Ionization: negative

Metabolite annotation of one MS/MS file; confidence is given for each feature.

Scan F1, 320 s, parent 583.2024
> 59.014 999 (C2H3O2-),
> 89.024 913 (C3H5O3-),
> 71.014 610 (C3H3O2-),
> 119.035 386 (C4H7O4-),
> 179.056 365 (C6H11O6-),
> 101.024 274 (C4H5O3-),
> 113.024 264 (C5H5O3-),
> 152.011 262 (C7H4O4-•),
> 85.029 168 (C4H5O2-),
> 153.019 134 (C7H5O4-),
> 108.022 129 (C6H4O2-•),
> 109.030 119 (C6H5O2-),
> 161.045 100 (C6H9O5-),
> 143.035 72 (C6H7O4-),
> 149.024 68 (C8H5O3-),
> 131.035 60 (C5H7O4-),
> 447.114 58 (C18H23O13- (loss of C9H12O)),
> 58.006 48,
> 72.993 43 (C2HO3-),
> 149.045 38,
> 95.014 37,
> 327.123 37
ID: C27H35O14-; most likely C26H34O12 as [M+HCOO]-. No structure assigned.

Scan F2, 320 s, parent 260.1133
> 99.009 999 (C4H3O3- (loss of C7H15NO3)),
> 59.014 594 (C2H3O2-),
> 200.093 270 (C9H14NO4- (loss of C2H4O2)),
> 128.072 238 (C6H10NO2- (loss of C5H8O4)),
> 71.014 149 (C3H3O2- (loss of C8H15NO4)),
> 260.114 120 (precursor),
> 71.050 118 (C4H7O- (loss of C7H11NO5)),
> 88.040 89 (C3H6NO2- (loss of C8H12O4)),
> 126.093 78 (C7H12NO- (loss of C4H6O5)),
> 123.009 73,
> 216.106 68,
> 75.009 64 (C2H3O3- (loss of C9H15NO3)),
> 146.082 59 (C6H12NO3- (loss of C5H6O3))
ID: Ion formula C11H18NO6-; adduct and structure open. Likely class: Carboxylic acids and derivatives.

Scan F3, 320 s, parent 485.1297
> 159.030 999 (C6H7O5-),
> 119.050 342 (C8H7O-),
> 163.040 312 (C9H7O3-),
> 116.928 152,
> 141.019 117 (C6H5O4-),
> 113.024 106 (C5H5O3-),
> 115.040 96 (C5H7O3-),
> 97.029 92 (C5H5O2-),
> 131.034 53 (C5H7O4-),
> 69.034 48 (C4H5O-),
> 72.993 47 (C2HO3-),
> 115.920 46,
> 57.034 35,
> 99.926 32
ID: C21H25O13-; most likely C21H26O13 as [M-H]-. No structure assigned.

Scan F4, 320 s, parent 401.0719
> 85.029 999 (C4H5O2-),
> 191.019 375 (C6H7O7-),
> 267.071 220,
> 59.014 190 (C2H3O2-),
> 71.014 183 (C3H3O2-),
> 57.034 179 (C3H5O-),
> 147.029 177 (C5H7O5-),
> 113.024 133 (C5H5O3-),
> 209.045 122 (C10H9O5- (loss of C6H8O7)),
> 75.009 101 (C2H3O3-),
> 249.060 93 (C9H13O8- (loss of C7H4O4)),
> 111.008 90 (C5H3O3-),
> 129.019 89 (C5H5O4-),
> 239.056 85 (C11H11O6- (loss of C5H6O6)),
> 72.993 77 (C2HO3-),
> 83.014 74 (C4H3O2-),
> 151.040 72 (C8H7O3-),
> 281.065 59,
> 197.045 59 (C9H9O5-),
> 311.076 58 (C14H15O8- (loss of C2H2O4)),
> 89.024 57 (C3H5O3-),
> 101.024 57 (C4H5O3-)
ID: C16H17O12-; most likely C16H18O12 as [M-H]-. No structure assigned.

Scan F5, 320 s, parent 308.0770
> 132.030 999 (C4H6NO4- (loss of C10H8O3)),
> 88.040 262 (C3H6NO2-),
> 69.034 209 (C4H5O-),
> 134.037 190,
> 308.077 165 (precursor),
> 115.004 143 (C4H3O4- (loss of C10H11NO3)),
> 135.045 137 (C8H7O2- (loss of C6H7NO5)),
> 149.060 94 (C9H9O2- (loss of C5H5NO5)),
> 114.019 86 (C4H4NO3- (loss of C10H10O4)),
> 185.009 86 (C7H5O6- (loss of C7H9NO)),
> 71.014 73 (C3H3O2-),
> 99.009 67 (C4H3O3-),
> 82.030 63 (C4H4NO-),
> 262.071 56 (C13H12NO5- (loss of CH2O2)),
> 246.078 50 (C13H12NO4- (loss of CH2O3)),
> 193.050 47 (C10H9O4- (loss of C4H5NO3)),
> 87.008 46 (C3H3O3-),
> 55.019 42 (C3H3O-),
> 179.034 41 (C9H7O4- (loss of C5H7NO3)),
> 97.029 39,
> 175.040 35,
> 136.048 34
ID: Ion formula C14H14NO7-; adduct and structure open.

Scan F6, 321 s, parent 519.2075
> 519.208 999 (precursor),
> 59.014 381 (C2H3O2-),
> 89.024 216 (C3H5O3-),
> 71.014 165 (C3H3O2-),
> 99.009 157 (C4H3O3-),
> 101.024 85 (C4H5O3-),
> 73.029 68 (C3H5O2-),
> 191.056 56 (C7H11O6-),
> 149.045 41 (C5H9O5-),
> 131.035 38 (C5H7O4-),
> 207.102 34 (C12H15O3-),
> 113.024 30 (C5H5O3-),
> 85.029 24 (C4H5O2-),
> 163.113 23 (C11H15O-),
> 125.024 13,
> 387.165 12
ID: Ion formula C23H35O13-; adduct and structure open.

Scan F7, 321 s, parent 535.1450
> 161.024 999 (C9H5O3-),
> 123.045 976 (C7H7O2-),
> 535.145 630 (precursor),
> 149.061 489 (C9H9O2-),
> 133.029 280 (C8H5O2-),
> 135.045 184 (C8H7O2-),
> 211.061 183 (C10H11O5-),
> 167.071 154 (C9H11O3-),
> 93.034 127 (C6H5O-),
> 179.035 125 (C9H7O4-),
> 105.035 112 (C7H5O-),
> 121.066 72 (C8H9O-),
> 119.050 57 (C8H7O-),
> 87.009 56 (C3H3O3-),
> 323.076 44 (C15H15O8-),
> 134.038 35,
> 147.045 33,
> 69.034 33
ID: C25H27O13-; most likely C25H28O13 as [M-H]-. No structure assigned.
Possible structures for C25H28O13 [M-H]- (probability): C=C1C(O)CC2C(C(=O)O)=COC(OC3OC(CO)C(O)C(O)C3OC(=O)C=Cc3ccc(O)c(O)c3)C12 (0.43); C=C1C(O)CC2C(C(=O)O)=COC(OC3OC(CO)C(O)C(OC(=O)C=Cc4ccc(O)c(O)c4)C3O)C12 (in silico) (0.03); something else (0.54)

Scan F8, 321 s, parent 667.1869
> 161.024 999 (C9H5O3-),
> 133.029 552 (C8H5O2-),
> 193.051 546 (C10H9O4-),
> 134.037 407 (C8H6O2-•),
> 179.034 193 (C9H7O4-),
> 218.191 169,
> 218.169 162,
> 135.044 145 (C8H7O2-),
> 113.024 143 (C5H5O3-),
> 165.019 138 (C8H5O4-),
> 221.162 110,
> 365.936 100,
> 113.116 80
ID: Ion formula C30H35O17-; adduct and structure open.

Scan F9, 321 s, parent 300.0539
> 124.007 999 (C2H6NO3S- (loss of C10H8O3)),
> 300.055 341 (precursor),
> 79.957 217,
> 80.965 88 (HO3S-),
> 285.032 53,
> 137.024 41 (C7H5O3- (loss of C5H9NO3S)),
> 138.027 41,
> 93.034 33,
> 138.056 31
ID: C12H14NO6S-; most likely C12H15NO6S as [M-H]-. No structure assigned.
Possible structures for C12H15NO6S [M-H]- (probability): COc1cc(C=CC(=O)NCCS(=O)(=O)O)ccc1O (in silico) (0.06); COc1ccc(C=CC(=O)NCCS(=O)(=O)O)cc1O (in silico) (0.04); something else (0.90)

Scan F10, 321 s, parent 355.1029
> 123.045 999 (C7H7O2-),
> 193.050 686 (C10H9O4- (loss of C6H10O5)),
> 134.037 568 (C8H6O2-•),
> 193.087 553 (C11H13O3- (loss of C5H6O6)),
> 178.027 136 (C9H6O4-•),
> 179.056 100 (C6H11O6- (loss of C10H8O3)),
> 81.035 99 (C5H5O-),
> 87.045 93 (C4H7O2-),
> 149.061 83 (C9H9O2-),
> 125.097 73 (C8H13O-),
> 149.097 68 (C10H13O-),
> 75.009 53 (C2H3O3-),
> 79.055 45 (C6H7-),
> 161.046 36,
> 137.024 33,
> 117.035 33
ID: C16H19O9-; most likely C16H20O9 as [M-H]-. No structure assigned.

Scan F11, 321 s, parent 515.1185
> 191.056 999 (C7H11O6-),
> 515.119 585 (precursor),
> 159.030 432 (C6H7O5-),
> 93.034 231 (C6H5O-),
> 109.029 175 (C6H5O2-),
> 193.050 148 (C10H9O4-),
> 235.097 148 (C13H15O4-),
> 233.082 145 (C13H13O4-),
> 135.045 127 (C8H7O2-),
> 85.029 118 (C4H5O2-),
> 161.024 113 (C9H5O3-),
> 187.040 104 (C11H7O3-),
> 323.050 102,
> 341.066 91 (C18H13O7- (loss of C7H10O5)),
> 281.046 90 (C16H9O5-),
> 173.045 90 (C7H9O5-),
> 179.035 88 (C9H7O4-),
> 87.009 87 (C3H3O3-),
> 207.102 84 (C12H15O3-),
> 247.097 78 (C14H15O4-),
> 263.092 77 (C14H15O5-),
> 145.030 75 (C9H5O2-)
ID: C25H23O12-; most likely C25H24O12 as [M-H]-. No structure assigned.
Possible structures for C25H24O12 [M-H]- (probability): O=C(C=Cc1ccc2c(c1)OC(=O)CC(c1ccc(O)c(O)c1)O2)OC1CC(O)(C(=O)O)CC(O)C1O (in silico) (0.13); Cynarin, O=C(C=Cc1ccc(O)c(O)c1)OC1CC(OC(=O)C=Cc2ccc(O)c(O)c2)(C(=O)O)CC(O)C1O (0.08); O=C(C=Cc1ccc(O)c(O)c1)OC1CC(O)(C(=O)O)CC(O)C1OC(=O)C=Cc1cc(O)cc(O)c1 (0.06); 3,4-di-O-caffeoylquinic acid, O=C(C=Cc1ccc(O)c(O)c1)OC1CC(O)(C(=O)O)CC(O)C1OC(=O)C=Cc1ccc(O)c(O)c1 (0.05); Isochlorogenic acid A, O=C(C=Cc1ccc(O)c(O)c1)OC1CC(O)(C(=O)O)CC(OC(=O)C=Cc2ccc(O)c(O)c2)C1O (0.04); something else (0.64)

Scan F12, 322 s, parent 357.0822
> 153.019 999 (C7H5O4-),
> 137.024 199 (C7H5O3-),
> 151.004 145,
> 152.048 130 (C8H8O3-•),
> 109.030 104 (C6H5O2-),
> 357.082 99 (precursor),
> 83.014 95 (C4H3O2-),
> 108.022 92,
> 125.024 72 (C6H5O3-),
> 152.012 59,
> 195.030 44 (C9H7O5- (loss of C6H10O5)),
> 138.032 43
ID: C15H17O10-; most likely C15H18O10 as [M-H]-. No structure assigned.

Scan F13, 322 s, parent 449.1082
> 167.035 999 (C8H7O4-),
> 125.024 310 (C6H5O3-),
> 197.045 219 (C9H9O5-),
> 329.066 135 (C17H13O7- (loss of C4H8O4)),
> 81.034 126 (C5H5O-),
> 99.045 117 (C5H7O2-),
> 117.034 99 (C8H5O-),
> 287.077 95 (C12H15O8- (loss of C9H6O3)),
> 123.045 60 (C7H7O2-),
> 95.050 57 (C6H7O-),
> 137.024 46 (C7H5O3-),
> 235.025 39,
> 139.040 37,
> 97.029 31
ID: C21H21O11-; most likely C21H22O11 as [M-H]-. No structure assigned.
Possible structures for C21H22O11 [M-H]- (probability): 6C-glucosyl-2-hydroxynaringenin, O=C(CC(=O)c1c(O)cc(O)c(C2OC(CO)C(O)C(O)C2O)c1O)c1ccc(O)cc1 (0.29); Macrocarposide, O=C1c2c(cc(O)c(C3OC(CO)C(O)C(O)C3O)c2O)OCC1c1ccc(O)cc1O (0.06); something else (0.65)

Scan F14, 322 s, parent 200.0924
> 128.108 999 (C7H14NO- (loss of C2O3)),
> 156.103 368 (C8H14NO2- (loss of CO2)),
> 154.087 319 (C8H12NO2- (loss of CH2O2)),
> 200.092 212 (precursor),
> 72.045 98 (C3H6NO- (loss of C6H8O3)),
> 126.092 48 (C7H12NO- (loss of C2H2O3))
ID: Ion formula C9H14NO4-; adduct and structure open.

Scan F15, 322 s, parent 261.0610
> 99.009 999 (C4H3O3- (loss of C6H10O5)),
> 261.061 168 (precursor),
> 71.014 103 (C3H3O2- (loss of C7H10O6)),
> 123.009 84,
> 75.009 68 (C2H3O3- (loss of C8H10O5))
ID: Ion formula C10H13O8-; adduct and structure open.

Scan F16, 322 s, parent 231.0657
> 203.071 999 (C12H11O3- (loss of CO)),
> 231.066 626 (precursor),
> 173.024 70,
> 159.081 63 (C11H11O- (loss of C2O3)),
> 204.075 51,
> 187.039 35
ID: Ion formula C13H11O4-; adduct and structure open.

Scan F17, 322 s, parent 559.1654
> 207.102 999 (C12H15O3-),
> 123.045 993 (C7H7O2-),
> 307.067 808 (C11H15O10-),
> 263.092 803 (C14H15O5-),
> 233.082 757 (C13H13O4-),
> 515.177 727 (C23H31O13- (loss of CO2)),
> 235.097 523 (C13H15O4-),
> 265.108 491 (C14H17O5-),
> 247.097 415 (C14H15O4-),
> 127.003 392 (C5H3O4-),
> 163.112 308 (C11H15O-),
> 59.014 269 (C2H3O2-),
> 317.103 189 (C17H17O6-),
> 71.014 177 (C3H3O2-),
> 116.928 166,
> 219.102 164 (C13H15O3-),
> 89.024 160 (C3H5O3-),
> 83.014 154 (C4H3O2-),
> 165.091 154 (C10H13O2-),
> 251.092 126 (C13H15O5-),
> 261.077 126 (C14H13O5-),
> 293.103 124 (C15H17O6-)
ID: Precursor ion composition C24H31O15-; no structure assigned.

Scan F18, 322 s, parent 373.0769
> 167.035 999 (C8H7O4-),
> 139.040 412 (C7H7O3-),
> 124.016 270 (C6H4O3-•),
> 152.011 132 (C7H4O4-•),
> 165.019 82 (C8H5O4-),
> 329.087 62 (C14H17O9- (loss of CO2)),
> 373.076 54 (precursor),
> 68.998 49 (C3HO2-)
ID: C15H17O11-; most likely C15H18O11 as [M-H]-. No structure assigned.
Possible structures for C15H18O11 [M-H]- (probability): COc1cc(O)c(C(=O)C(=O)O)c(OC2OC(CO)C(O)C(O)C2O)c1 (in silico) (0.11); something else (0.89)

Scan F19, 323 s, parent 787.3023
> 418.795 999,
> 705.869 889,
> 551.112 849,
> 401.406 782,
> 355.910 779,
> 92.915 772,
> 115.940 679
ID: Not annotated.

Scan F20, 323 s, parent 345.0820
> 83.014 999 (C4H3O2-),
> 99.009 833 (C4H3O3-),
> 345.082 380 (precursor),
> 261.061 202 (C10H13O8- (loss of C4H4O2)),
> 139.040 119 (C7H7O3-),
> 71.014 95 (C3H3O2-),
> 123.009 91,
> 75.009 80 (C2H3O3-),
> 182.022 54,
> 129.019 38,
> 81.034 31
ID: Ion formula C14H17O10-; adduct and structure open.
